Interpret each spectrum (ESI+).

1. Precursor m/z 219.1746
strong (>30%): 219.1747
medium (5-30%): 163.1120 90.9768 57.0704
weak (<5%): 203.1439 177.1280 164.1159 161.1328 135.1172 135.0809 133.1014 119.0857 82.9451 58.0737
Ion C15H23O+, likely [M+H]+ of C15H22O; structure open. (p = 0.93). It comes off at 313 s.
Structure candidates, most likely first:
- 3,5-Di-tert-butylbenzaldehyde, CC(C)(C)c1cc(C=O)cc(C(C)(C)C)c1 as [M+H]+ (0.20)
- 3,5-Di-tert-butyl-4-hydroxybenzyl alcohol, CC(C)(C)c1cc(CO)cc(C(C)(C)C)c1O as [M+H-H2O]+ (0.05)
- not listed (0.75)
Annotated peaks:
- 57.0704: C4H9+
- 119.0857: C9H11+
- 133.1014: C10H13+ loss of C5H10O
- 135.0809: C9H11O+ loss of C6H12
- 135.1172: C10H15+ loss of C5H8O
- 161.1328: C12H17+ loss of C3H6O
- 163.1120: C11H15O+ loss of C4H8
- 177.1280: C12H17O+ loss of C3H6
- 203.1439: C14H19O+ loss of CH4
- 219.1747: C15H23O+ (precursor)

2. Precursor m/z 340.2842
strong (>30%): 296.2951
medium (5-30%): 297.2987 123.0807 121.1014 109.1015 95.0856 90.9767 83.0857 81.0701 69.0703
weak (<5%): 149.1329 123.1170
The ion is C20H38NO3+. (p = 1.00). It comes off at 314 s.
Annotated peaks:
- 69.0703: C5H9+
- 81.0701: C6H9+
- 83.0857: C6H11+
- 95.0856: C7H11+
- 109.1015: C8H13+
- 121.1014: C9H13+
- 123.1170: C9H15+
- 149.1329: C11H17+
- 296.2951: C19H38NO+ loss of CO2

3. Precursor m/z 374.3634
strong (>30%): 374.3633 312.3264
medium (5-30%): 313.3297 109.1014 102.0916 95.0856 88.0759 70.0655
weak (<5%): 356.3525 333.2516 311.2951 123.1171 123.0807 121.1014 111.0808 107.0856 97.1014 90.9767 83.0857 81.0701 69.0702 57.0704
Tentative composition C22H48NO3+. (p = 0.77). It comes off at 316 s.
Annotated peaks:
- 57.0704: C4H9+
- 69.0702: C5H9+
- 81.0701: C6H9+
- 83.0857: C6H11+
- 95.0856: C7H11+
- 97.1014: C7H13+
- 107.0856: C8H11+
- 109.1014: C8H13+
- 111.0808: C7H11O+
- 121.1014: C9H13+
- 123.1171: C9H15+
- 311.2951: C20H39O2+ loss of C2H9NO
- 312.3264: C20H42NO+ loss of C2H6O2
- 356.3525: C22H46NO2+ loss of H2O
- 374.3633: C22H48NO3+ (precursor)

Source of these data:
MS platform: Q Exactive
Sample: run type: blank
Study: U19 T1000 Serum Untargeted Metabolomics
Keywords: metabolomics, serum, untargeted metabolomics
